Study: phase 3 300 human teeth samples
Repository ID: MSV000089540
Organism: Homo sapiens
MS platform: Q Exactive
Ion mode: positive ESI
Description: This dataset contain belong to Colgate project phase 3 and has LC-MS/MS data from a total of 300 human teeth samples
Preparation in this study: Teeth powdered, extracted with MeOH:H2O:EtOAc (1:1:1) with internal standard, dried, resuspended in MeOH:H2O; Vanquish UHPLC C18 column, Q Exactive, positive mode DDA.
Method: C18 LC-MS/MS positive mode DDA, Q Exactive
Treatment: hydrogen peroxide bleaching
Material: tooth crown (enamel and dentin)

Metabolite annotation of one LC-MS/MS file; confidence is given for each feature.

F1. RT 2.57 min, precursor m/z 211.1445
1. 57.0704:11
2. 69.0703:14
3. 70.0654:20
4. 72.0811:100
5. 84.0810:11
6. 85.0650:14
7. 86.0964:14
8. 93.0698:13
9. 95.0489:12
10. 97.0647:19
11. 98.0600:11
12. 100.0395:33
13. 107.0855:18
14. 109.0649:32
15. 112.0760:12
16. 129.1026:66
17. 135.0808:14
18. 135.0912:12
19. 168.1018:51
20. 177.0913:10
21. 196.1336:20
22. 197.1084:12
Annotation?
The ion is C11H19N2O2+.
Assigned peaks: m/z 168.1018 C9H14NO2+; m/z 135.0912 C8H11N2+; m/z 135.0808 C9H11O+; m/z 129.1026 C6H13N2O+; m/z 112.0760 C6H10NO+; m/z 109.0649 C7H9O+; m/z 107.0855 C8H11+; m/z 100.0395 C4H6NO2+; m/z 98.0600 C5H8NO+; m/z 97.0647 C6H9O+; m/z 95.0489 C6H7O+; m/z 93.0698 C7H9+; m/z 86.0964 C5H12N+; m/z 85.0650 C5H9O+; m/z 84.0810 C5H10N+; m/z 72.0811 C4H10N+; m/z 70.0654 C4H8N+; m/z 69.0703 C5H9+; m/z 57.0704 C4H9+

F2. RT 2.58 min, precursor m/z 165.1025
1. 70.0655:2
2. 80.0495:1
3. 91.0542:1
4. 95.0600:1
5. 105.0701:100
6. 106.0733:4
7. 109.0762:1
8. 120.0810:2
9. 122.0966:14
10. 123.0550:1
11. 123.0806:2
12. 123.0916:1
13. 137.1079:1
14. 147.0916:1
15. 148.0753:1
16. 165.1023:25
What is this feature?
The ion is C9H13N2O+.
Assigned peaks: m/z 165.1023 precursor; m/z 122.0966 C8H12N+; m/z 105.0701 C8H9+

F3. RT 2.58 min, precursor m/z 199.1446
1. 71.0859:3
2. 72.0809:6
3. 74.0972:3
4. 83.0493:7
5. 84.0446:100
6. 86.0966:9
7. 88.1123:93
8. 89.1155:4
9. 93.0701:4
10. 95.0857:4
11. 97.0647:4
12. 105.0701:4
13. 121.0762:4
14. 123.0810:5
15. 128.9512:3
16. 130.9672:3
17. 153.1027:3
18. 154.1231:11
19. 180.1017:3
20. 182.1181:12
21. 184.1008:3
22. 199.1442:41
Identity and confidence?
The ion is C10H19N2O2+. Class: Carboxylic acids and derivatives.
Assigned peaks: m/z 199.1442 precursor; m/z 182.1181 C10H16NO2+; m/z 154.1231 C9H16NO+; m/z 123.0810 C8H11O+; m/z 121.0762 C7H9N2+; m/z 88.1123 C5H14N+; m/z 86.0966 C5H12N+; m/z 84.0446 C4H6NO+; m/z 83.0493 C5H7O+; m/z 72.0809 C4H10N+

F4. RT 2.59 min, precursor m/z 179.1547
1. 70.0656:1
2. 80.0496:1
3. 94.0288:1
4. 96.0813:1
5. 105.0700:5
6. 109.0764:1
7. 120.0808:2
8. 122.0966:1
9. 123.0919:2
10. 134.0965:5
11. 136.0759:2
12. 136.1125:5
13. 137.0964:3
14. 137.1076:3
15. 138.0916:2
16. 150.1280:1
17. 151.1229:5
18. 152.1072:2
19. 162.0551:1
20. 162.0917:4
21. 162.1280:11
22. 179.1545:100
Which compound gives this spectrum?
Ion C11H19N2+, likely [M+H]+ of C11H18N2; structure open.
Assigned peaks: m/z 179.1545 precursor; m/z 162.1280 C11H16N+; m/z 151.1229 C9H15N2+; m/z 150.1280 C10H16N+; m/z 137.1076 C8H13N2+; m/z 136.1125 C9H14N+; m/z 134.0965 C9H12N+; m/z 123.0919 C7H11N2+; m/z 122.0966 C8H12N+; m/z 120.0808 C8H10N+; m/z 109.0764 C6H9N2+; m/z 105.0700 C8H9+; m/z 96.0813 C6H10N+; m/z 80.0496 C5H6N+; m/z 70.0656 C4H8N+

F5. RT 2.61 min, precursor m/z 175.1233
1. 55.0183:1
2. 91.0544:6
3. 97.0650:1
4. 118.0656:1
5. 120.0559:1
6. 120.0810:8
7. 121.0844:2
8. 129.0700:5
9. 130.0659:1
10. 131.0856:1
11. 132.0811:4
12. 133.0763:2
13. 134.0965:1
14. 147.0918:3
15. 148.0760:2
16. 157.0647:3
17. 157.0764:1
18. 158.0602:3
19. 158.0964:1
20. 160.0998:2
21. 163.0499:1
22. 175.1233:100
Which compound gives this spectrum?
The ion is C11H15N2+.
Assigned peaks: m/z 175.1233 precursor; m/z 160.0998 C10H12N2+•; m/z 158.0964 C11H12N+; m/z 147.0918 C9H11N2+; m/z 134.0965 C9H12N+; m/z 133.0763 C8H9N2+; m/z 132.0811 C9H10N+; m/z 131.0856 C10H11+; m/z 130.0659 C9H8N+; m/z 129.0700 C10H9+; m/z 120.0810 C8H10N+; m/z 118.0656 C8H8N+; m/z 91.0544 C7H7+
